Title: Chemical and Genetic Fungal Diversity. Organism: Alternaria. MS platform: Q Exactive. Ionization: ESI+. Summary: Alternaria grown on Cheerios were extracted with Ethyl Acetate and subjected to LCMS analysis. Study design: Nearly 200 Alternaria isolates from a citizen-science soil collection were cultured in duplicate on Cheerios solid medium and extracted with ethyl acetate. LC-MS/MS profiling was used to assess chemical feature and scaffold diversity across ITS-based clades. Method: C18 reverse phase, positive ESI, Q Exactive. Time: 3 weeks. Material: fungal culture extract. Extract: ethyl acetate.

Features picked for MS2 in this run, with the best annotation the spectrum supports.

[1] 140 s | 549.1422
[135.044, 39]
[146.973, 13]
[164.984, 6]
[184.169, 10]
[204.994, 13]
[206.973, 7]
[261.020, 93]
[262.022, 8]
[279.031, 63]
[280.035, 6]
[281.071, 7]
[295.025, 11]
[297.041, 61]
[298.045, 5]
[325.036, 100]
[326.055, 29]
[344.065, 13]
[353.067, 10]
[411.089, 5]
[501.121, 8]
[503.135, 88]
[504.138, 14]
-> Unassigned.

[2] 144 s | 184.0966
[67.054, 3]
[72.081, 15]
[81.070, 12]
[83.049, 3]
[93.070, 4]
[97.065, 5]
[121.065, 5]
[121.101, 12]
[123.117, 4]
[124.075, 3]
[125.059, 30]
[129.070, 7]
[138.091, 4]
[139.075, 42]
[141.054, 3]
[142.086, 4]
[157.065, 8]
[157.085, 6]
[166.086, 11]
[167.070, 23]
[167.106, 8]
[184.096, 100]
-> C9H14NO3+; most likely C9H13NO3 as [M+H]+. No structure assigned. Estimated probability 0.91.
Ranked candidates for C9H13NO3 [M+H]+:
- 3-Aipta, CC(=O)C1=C(O)C(C(C)C)NC1=O, p=0.19
- other, p=0.81
Peaks:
- 67.054 C5H7+ loss of C4H7NO3
- 72.081 C4H10N+ loss of C5H4O3
- 81.070 C6H9+ loss of C3H5NO3
- 83.049 C5H7O+ loss of C4H7NO2
- 93.070 C7H9+ loss of C2H5NO3
- 97.065 C6H9O+ loss of C3H5NO2
- 121.065 C8H9O+ loss of CH5NO2
- 124.075 C7H10NO+ loss of C2H4O2
- 125.059 C7H9O2+ loss of C2H5NO
- 138.091 C8H12NO+ loss of CH2O2
- 139.075 C8H11O2+ loss of CH3NO
- 141.054 C7H9O3+ loss of C2H5N
- 142.086 C7H12NO2+ loss of C2H2O
- 157.085 C8H13O3+ loss of HCN
- 166.086 C9H12NO2+ loss of H2O
- 167.070 C9H11O3+ loss of NH3
- 184.096 precursor

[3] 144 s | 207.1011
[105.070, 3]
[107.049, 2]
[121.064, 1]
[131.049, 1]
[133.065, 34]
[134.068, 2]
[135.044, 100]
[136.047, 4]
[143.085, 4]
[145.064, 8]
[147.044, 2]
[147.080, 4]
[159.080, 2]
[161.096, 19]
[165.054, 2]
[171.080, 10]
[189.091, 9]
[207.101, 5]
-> Composition C12H15O3+; not identified further. Estimated probability 1.00.
Peaks:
- 133.065 C9H9O+ loss of C3H6O2
- 135.044 C8H7O2+ loss of C4H8O
- 143.085 C11H11+ loss of CH2O2 + H2O
- 145.064 C10H9O+ loss of C2H6O2
- 161.096 C11H13O+ loss of CH2O2
- 171.080 C12H11O+ loss of 2 H2O
- 189.091 C12H13O2+ loss of H2O
- 207.101 precursor

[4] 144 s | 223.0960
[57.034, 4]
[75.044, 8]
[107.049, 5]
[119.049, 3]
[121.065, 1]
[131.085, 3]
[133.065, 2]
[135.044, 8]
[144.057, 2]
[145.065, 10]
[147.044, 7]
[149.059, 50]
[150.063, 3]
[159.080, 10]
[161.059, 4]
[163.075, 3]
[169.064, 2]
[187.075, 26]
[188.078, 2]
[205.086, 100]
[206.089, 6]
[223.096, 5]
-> C12H15O4+; most likely C12H14O4 as [M+H]+. No structure assigned. Estimated probability 0.96.
Peaks:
- 75.044 C3H7O2+ loss of C9H8O2
- 107.049 C7H7O+ loss of C5H8O3
- 135.044 C8H7O2+ loss of C4H8O2
- 145.065 C10H9O+ loss of C2H6O3
- 147.044 C9H7O2+ loss of C3H8O2
- 149.059 C9H9O2+ loss of C3H6O2
- 159.080 C11H11O+ loss of CH2O2 + H2O
- 161.059 C10H9O2+ loss of C2H6O2
- 187.075 C12H11O2+ loss of 2 H2O
- 205.086 C12H13O3+ loss of H2O
- 223.096 precursor

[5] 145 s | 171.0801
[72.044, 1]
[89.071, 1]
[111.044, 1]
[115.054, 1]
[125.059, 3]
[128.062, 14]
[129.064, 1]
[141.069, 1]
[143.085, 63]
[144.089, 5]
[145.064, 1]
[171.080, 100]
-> Composition C12H11O+; not identified further. Estimated probability 1.00.
Peaks:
- 128.062 C10H8+•
- 143.085 C11H11+ loss of CO
- 171.080 precursor

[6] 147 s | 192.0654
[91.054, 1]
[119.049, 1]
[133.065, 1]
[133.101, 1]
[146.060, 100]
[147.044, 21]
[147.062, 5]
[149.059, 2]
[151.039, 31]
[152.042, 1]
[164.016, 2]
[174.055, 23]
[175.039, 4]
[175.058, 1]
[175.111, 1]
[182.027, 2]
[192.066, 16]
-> Composition C10H10NO3+; not identified further. Estimated probability 1.00.
Peaks:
- 146.060 C9H8NO+ loss of CH2O2
- 147.044 C9H7O2+ loss of CH3NO
- 151.039 C8H7O3+ loss of C2H3N
- 174.055 C10H8NO2+ loss of H2O
- 192.066 precursor

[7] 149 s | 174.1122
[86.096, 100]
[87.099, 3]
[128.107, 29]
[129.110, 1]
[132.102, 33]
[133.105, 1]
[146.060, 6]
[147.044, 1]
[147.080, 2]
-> Neutral formula C8H15NO3 ([M+H]+); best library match N-acetyl-l-leucine, SMILES CC(=O)NC(CC(C)C)C(=O)O. The isomer N-Acetyl-D-allo-isoleucine (CCC(C)C(NC(C)=O)C(=O)O) fits about as well.
Peaks:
- 86.096 C5H12N+ loss of C3H4O3
- 128.107 C7H14NO+ loss of CH2O2
- 132.102 C6H14NO2+ loss of C2H2O

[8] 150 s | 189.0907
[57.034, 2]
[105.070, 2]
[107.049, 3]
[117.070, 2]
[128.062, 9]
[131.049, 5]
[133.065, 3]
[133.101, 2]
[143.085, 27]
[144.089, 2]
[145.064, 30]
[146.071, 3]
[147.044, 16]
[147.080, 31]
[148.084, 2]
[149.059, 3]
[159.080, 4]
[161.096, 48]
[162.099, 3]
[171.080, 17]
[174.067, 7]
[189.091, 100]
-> Composition C12H13O2+; not identified further. Estimated probability 1.00.
Peaks:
- 57.034 C3H5O+ loss of C9H8O
- 105.070 C8H9+ loss of C4H4O2
- 107.049 C7H7O+ loss of C5H6O
- 128.062 C10H8+•
- 131.049 C9H7O+ loss of C3H6O
- 133.065 C9H9O+ loss of C3H4O
- 133.101 C10H13+ loss of C2O2
- 143.085 C11H11+ loss of CH2O2
- 145.064 C10H9O+ loss of C2H4O
- 147.044 C9H7O2+ loss of C3H6
- 147.080 C10H11O+ loss of C2H2O
- 149.059 C9H9O2+ loss of C3H4
- 159.080 C11H11O+ loss of CH2O
- 161.096 C11H13O+ loss of CO
- 171.080 C12H11O+ loss of H2O
- 174.067 C11H10O2+•
- 189.091 precursor

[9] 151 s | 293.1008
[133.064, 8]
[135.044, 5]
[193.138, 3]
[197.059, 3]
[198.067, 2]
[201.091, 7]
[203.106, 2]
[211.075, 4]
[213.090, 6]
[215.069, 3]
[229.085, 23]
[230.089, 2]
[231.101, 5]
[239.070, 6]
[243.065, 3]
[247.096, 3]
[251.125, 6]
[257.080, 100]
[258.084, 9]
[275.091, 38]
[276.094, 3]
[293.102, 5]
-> C15H16O6, [M+H]+: Altenuene or an isomer (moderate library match). COc1cc(O)c2c(c1)C1=CC(O)C(O)CC1(C)OC2=O.
Peaks:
- 197.059 C13H9O2+ loss of C2H8O4
- 201.091 C13H13O2+ loss of C2H4O4
- 203.106 C13H15O2+ loss of C2H2O4
- 211.075 C14H11O2+ loss of CH6O4
- 213.090 C14H13O2+ loss of CH4O4
- 215.069 C13H11O3+ loss of C2H6O3
- 229.085 C14H13O3+ loss of CH2O2 + H2O
- 231.101 C14H15O3+ loss of CH2O3
- 239.070 C15H11O3+ loss of 3 H2O
- 257.080 C15H13O4+ loss of 2 H2O
- 275.091 C15H15O5+ loss of H2O
- 293.102 precursor

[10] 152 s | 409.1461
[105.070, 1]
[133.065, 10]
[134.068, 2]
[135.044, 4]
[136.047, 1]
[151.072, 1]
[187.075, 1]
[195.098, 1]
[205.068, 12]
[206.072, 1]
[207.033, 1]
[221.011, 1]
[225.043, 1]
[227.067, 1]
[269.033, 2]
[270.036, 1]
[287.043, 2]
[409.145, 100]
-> No annotation.

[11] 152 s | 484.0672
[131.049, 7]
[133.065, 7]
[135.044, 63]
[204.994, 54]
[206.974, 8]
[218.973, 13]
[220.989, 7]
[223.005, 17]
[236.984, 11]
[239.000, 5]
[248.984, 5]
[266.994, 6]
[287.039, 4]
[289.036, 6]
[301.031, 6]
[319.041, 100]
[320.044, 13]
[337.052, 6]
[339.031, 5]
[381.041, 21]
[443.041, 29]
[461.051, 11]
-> No confident match or formula.

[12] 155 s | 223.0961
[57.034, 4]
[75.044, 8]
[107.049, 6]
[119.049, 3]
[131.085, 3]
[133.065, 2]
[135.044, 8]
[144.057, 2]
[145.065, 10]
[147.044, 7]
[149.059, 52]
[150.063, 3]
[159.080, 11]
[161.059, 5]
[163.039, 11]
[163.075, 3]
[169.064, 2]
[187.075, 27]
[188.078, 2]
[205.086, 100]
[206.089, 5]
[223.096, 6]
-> C12H15O4+; most likely C12H14O4 as [M+H]+. No structure assigned. Estimated probability 0.96.
Peaks:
- 75.044 C3H7O2+ loss of C9H8O2
- 107.049 C7H7O+ loss of C5H8O3
- 135.044 C8H7O2+ loss of C4H8O2
- 145.065 C10H9O+ loss of C2H6O3
- 147.044 C9H7O2+ loss of C3H8O2
- 149.059 C9H9O2+ loss of C3H6O2
- 159.080 C11H11O+ loss of CH2O2 + H2O
- 161.059 C10H9O2+ loss of C2H6O2
- 163.039 C9H7O3+ loss of C3H8O
- 187.075 C12H11O2+ loss of 2 H2O
- 205.086 C12H13O3+ loss of H2O
- 223.096 precursor

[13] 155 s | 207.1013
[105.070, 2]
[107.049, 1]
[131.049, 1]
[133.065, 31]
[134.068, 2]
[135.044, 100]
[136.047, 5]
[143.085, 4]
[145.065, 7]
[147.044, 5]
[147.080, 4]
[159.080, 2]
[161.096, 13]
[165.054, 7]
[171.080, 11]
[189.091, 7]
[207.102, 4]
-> Composition C12H15O3+; not identified further. Estimated probability 1.00.
Ranked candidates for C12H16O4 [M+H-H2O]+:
- 1-(1,3-Dihydro-4-hydroxy-1-isobenzofuran, CC(O)C(O)CC1OCc2c(O)cccc21, p=0.10
- other, p=0.90
Peaks:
- 133.065 C9H9O+ loss of C3H6O2
- 135.044 C8H7O2+ loss of C4H8O
- 143.085 C11H11+ loss of CH2O2 + H2O
- 145.065 C10H9O+ loss of C2H6O2
- 147.044 C9H7O2+ loss of C3H8O
- 147.080 C10H11O+ loss of C2H4O2
- 161.096 C11H13O+ loss of CH2O2
- 165.054 C9H9O3+ loss of C3H6
- 171.080 C12H11O+ loss of 2 H2O
- 189.091 C12H13O2+ loss of H2O
- 207.102 precursor

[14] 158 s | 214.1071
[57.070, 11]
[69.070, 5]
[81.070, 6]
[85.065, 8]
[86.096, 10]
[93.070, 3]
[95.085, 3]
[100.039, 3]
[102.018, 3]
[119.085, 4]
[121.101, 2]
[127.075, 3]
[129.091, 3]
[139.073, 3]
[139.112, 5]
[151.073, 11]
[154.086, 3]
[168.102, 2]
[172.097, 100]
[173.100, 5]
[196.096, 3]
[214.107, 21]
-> C10H16NO4+; most likely C10H15NO4 as [M+H]+. No structure assigned. Estimated probability 0.77.
Peaks:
- 57.070 C4H9+ loss of C6H7NO4
- 69.070 C5H9+ loss of C5H7NO4
- 81.070 C6H9+ loss of C4H7NO4
- 85.065 C5H9O+ loss of C5H7NO3
- 86.096 C5H12N+ loss of C5H4O4
- 139.112 C9H15O+ loss of CHNO3
- 172.097 C8H14NO3+ loss of C2H2O
- 214.107 precursor

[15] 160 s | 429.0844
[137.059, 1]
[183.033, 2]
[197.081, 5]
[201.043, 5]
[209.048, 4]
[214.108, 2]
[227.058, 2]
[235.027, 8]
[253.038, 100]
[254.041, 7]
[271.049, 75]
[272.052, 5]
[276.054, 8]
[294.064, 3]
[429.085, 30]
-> Unknown.

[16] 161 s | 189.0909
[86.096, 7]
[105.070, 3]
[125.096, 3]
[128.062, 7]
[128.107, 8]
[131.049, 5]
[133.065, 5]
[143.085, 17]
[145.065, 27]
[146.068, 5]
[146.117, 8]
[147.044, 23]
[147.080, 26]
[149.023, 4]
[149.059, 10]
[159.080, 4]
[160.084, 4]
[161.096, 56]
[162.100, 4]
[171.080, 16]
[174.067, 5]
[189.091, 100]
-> The ion is best explained as C12H13O2+.
Peaks:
- 105.070 C8H9+ loss of C4H4O2
- 128.062 C10H8+•
- 131.049 C9H7O+ loss of C3H6O
- 133.065 C9H9O+ loss of C3H4O
- 143.085 C11H11+ loss of CH2O2
- 145.065 C10H9O+ loss of C2H4O
- 147.044 C9H7O2+ loss of C3H6
- 147.080 C10H11O+ loss of C2H2O
- 149.059 C9H9O2+ loss of C3H4
- 159.080 C11H11O+ loss of CH2O
- 161.096 C11H13O+ loss of CO
- 171.080 C12H11O+ loss of H2O
- 189.091 precursor

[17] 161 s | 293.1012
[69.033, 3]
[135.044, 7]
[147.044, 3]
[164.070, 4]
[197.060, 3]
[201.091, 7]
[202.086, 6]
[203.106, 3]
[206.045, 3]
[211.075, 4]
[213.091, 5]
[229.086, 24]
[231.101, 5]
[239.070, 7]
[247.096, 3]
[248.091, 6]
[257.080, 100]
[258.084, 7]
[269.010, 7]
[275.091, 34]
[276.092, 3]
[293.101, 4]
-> Tentative: Altenuene (C15H16O6, [M+H]+), COc1cc(O)c2c(c1)C1=CC(O)C(O)CC1(C)OC2=O, or a close isomer.
Peaks:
- 69.033 C4H5O+
- 197.060 C13H9O2+ loss of C2H8O4
- 201.091 C13H13O2+ loss of C2H4O4
- 203.106 C13H15O2+ loss of C2H2O4
- 211.075 C14H11O2+ loss of CH6O4
- 213.091 C14H13O2+ loss of CH4O4
- 229.086 C14H13O3+ loss of CH2O2 + H2O
- 231.101 C14H15O3+ loss of CH2O3
- 239.070 C15H11O3+ loss of 3 H2O
- 257.080 C15H13O4+ loss of 2 H2O
- 275.091 C15H15O5+ loss of H2O
- 293.101 precursor

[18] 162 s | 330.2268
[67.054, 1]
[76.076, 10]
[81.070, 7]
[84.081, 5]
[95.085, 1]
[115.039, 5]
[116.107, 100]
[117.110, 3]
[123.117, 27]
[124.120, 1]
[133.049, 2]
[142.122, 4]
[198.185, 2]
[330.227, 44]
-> C17H32NO5+; most likely C17H31NO5 as [M+H]+. No structure assigned. Estimated probability 0.97.
Ranked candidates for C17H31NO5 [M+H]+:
- COCCN1C(C)(C)CC(OC(=O)CCCC(=O)O)CC1(C)C (in silico), p=0.09
- COCCN1C(C)(C)CC(OC(=O)CCC(=O)OC)CC1(C)C (in silico), p=0.06
- other, p=0.85
Peaks:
- 76.076 C3H10NO+
- 81.070 C6H9+
- 84.081 C5H10N+
- 115.039 C5H7O3+
- 116.107 C6H14NO+
- 123.117 C9H15+
- 330.227 precursor

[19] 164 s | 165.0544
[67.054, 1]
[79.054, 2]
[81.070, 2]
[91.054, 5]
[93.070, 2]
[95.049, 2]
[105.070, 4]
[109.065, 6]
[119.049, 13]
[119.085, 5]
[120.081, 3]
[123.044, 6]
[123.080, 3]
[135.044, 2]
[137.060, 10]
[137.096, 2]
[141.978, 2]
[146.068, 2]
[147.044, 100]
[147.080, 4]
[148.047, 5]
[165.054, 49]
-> Composition C9H9O3+; not identified further. Estimated probability 1.00.
Peaks:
- 91.054 C7H7+ loss of C2H2O3
- 109.065 C7H9O+ loss of C2O2
- 119.049 C8H7O+ loss of CH2O2
- 123.044 C7H7O2+ loss of C2H2O
- 137.060 C8H9O2+ loss of CO
- 147.044 C9H7O2+ loss of H2O
- 165.054 precursor

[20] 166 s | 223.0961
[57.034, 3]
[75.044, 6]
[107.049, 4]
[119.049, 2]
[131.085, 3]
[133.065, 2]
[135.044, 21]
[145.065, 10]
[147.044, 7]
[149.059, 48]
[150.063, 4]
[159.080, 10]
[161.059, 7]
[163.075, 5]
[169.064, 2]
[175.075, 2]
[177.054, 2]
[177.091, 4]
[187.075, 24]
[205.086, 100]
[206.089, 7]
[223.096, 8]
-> C12H15O4+; most likely C12H14O4 as [M+H]+. No structure assigned. Estimated probability 0.96.
Peaks:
- 75.044 C3H7O2+ loss of C9H8O2
- 135.044 C8H7O2+ loss of C4H8O2
- 145.065 C10H9O+ loss of C2H6O3
- 147.044 C9H7O2+ loss of C3H8O2
- 149.059 C9H9O2+ loss of C3H6O2
- 159.080 C11H11O+ loss of CH2O2 + H2O
- 161.059 C10H9O2+ loss of C2H6O2
- 163.075 C10H11O2+ loss of C2H4O2
- 187.075 C12H11O2+ loss of 2 H2O
- 205.086 C12H13O3+ loss of H2O
- 223.096 precursor

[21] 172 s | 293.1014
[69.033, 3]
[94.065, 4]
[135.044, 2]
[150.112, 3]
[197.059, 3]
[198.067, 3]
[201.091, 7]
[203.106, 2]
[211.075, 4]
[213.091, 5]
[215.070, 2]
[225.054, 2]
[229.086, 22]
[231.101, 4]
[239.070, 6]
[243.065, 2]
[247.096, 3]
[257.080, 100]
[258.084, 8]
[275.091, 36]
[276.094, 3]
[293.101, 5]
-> C15H16O6, seen as [M+H]+. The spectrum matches Altenuene, COc1cc(O)c2c(c1)C1=CC(O)C(O)CC1(C)OC2=O (MSI level 2).
Peaks:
- 69.033 C4H5O+
- 197.059 C13H9O2+ loss of C2H8O4
- 201.091 C13H13O2+ loss of C2H4O4
- 203.106 C13H15O2+ loss of C2H2O4
- 211.075 C14H11O2+ loss of CH6O4
- 213.091 C14H13O2+ loss of CH4O4
- 215.070 C13H11O3+ loss of C2H6O3
- 225.054 C14H9O3+ loss of CH8O3
- 229.086 C14H13O3+ loss of CH2O2 + H2O
- 231.101 C14H15O3+ loss of CH2O3
- 239.070 C15H11O3+ loss of 3 H2O
- 257.080 C15H13O4+ loss of 2 H2O
- 275.091 C15H15O5+ loss of H2O
- 293.101 precursor

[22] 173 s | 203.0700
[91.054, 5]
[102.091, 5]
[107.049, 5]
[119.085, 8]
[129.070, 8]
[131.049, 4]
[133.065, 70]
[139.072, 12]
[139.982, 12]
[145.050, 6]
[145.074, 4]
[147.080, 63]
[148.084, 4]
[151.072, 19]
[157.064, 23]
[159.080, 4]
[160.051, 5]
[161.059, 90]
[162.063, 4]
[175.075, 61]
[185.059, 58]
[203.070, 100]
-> Composition C12H11O3+; not identified further. Estimated probability 1.00.
Peaks:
- 91.054 C7H7+ loss of C5H4O3
- 107.049 C7H7O+ loss of C5H4O2
- 119.085 C9H11+ loss of C3O3
- 129.070 C10H9+ loss of C2H2O3
- 131.049 C9H7O+ loss of C3H4O2
- 133.065 C9H9O+ loss of C3H2O2
- 147.080 C10H11O+ loss of C2O2
- 157.064 C11H9O+ loss of CH2O2
- 159.080 C11H11O+ loss of CO2
- 161.059 C10H9O2+ loss of C2H2O
- 175.075 C11H11O2+ loss of CO
- 185.059 C12H9O2+ loss of H2O
- 203.070 precursor

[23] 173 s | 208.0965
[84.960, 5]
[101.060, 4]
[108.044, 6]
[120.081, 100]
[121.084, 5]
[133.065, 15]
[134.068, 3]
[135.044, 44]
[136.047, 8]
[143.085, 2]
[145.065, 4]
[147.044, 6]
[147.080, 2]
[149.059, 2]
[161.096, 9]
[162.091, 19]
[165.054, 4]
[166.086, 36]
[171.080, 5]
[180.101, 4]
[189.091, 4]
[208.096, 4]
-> C11H13NO3, [M+H]+: N-acetylphenylalanine or an isomer (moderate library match). CC(=O)NC(Cc1ccccc1)C(=O)O.
Peaks:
- 120.081 C8H10N+ loss of C3H4O3
- 149.059 C9H9O2+ loss of C2H5NO
- 162.091 C10H12NO+ loss of CH2O2
- 166.086 C9H12NO2+ loss of C2H2O
- 208.096 precursor

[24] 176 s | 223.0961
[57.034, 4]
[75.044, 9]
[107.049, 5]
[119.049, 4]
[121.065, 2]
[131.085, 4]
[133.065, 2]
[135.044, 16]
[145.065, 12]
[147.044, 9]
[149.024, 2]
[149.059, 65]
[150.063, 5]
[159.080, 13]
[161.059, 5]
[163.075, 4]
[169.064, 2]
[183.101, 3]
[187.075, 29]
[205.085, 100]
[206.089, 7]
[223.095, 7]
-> C12H15O4+; most likely C12H14O4 as [M+H]+. No structure assigned. Estimated probability 0.98.
Peaks:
- 75.044 C3H7O2+ loss of C9H8O2
- 107.049 C7H7O+ loss of C5H8O3
- 135.044 C8H7O2+ loss of C4H8O2
- 145.065 C10H9O+ loss of C2H6O3
- 147.044 C9H7O2+ loss of C3H8O2
- 149.059 C9H9O2+ loss of C3H6O2
- 159.080 C11H11O+ loss of CH2O2 + H2O
- 161.059 C10H9O2+ loss of C2H6O2
- 187.075 C12H11O2+ loss of 2 H2O
- 205.085 C12H13O3+ loss of H2O
- 223.095 precursor

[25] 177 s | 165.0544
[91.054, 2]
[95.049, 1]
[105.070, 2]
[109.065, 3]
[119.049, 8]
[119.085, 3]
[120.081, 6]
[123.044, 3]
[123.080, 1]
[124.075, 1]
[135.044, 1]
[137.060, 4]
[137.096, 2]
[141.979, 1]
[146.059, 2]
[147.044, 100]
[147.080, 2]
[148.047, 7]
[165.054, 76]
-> Composition C9H9O3+; not identified further. Estimated probability 1.00.
Peaks:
- 119.049 C8H7O+ loss of CH2O2
- 137.060 C8H9O2+ loss of CO
- 147.044 C9H7O2+ loss of H2O
- 165.054 precursor
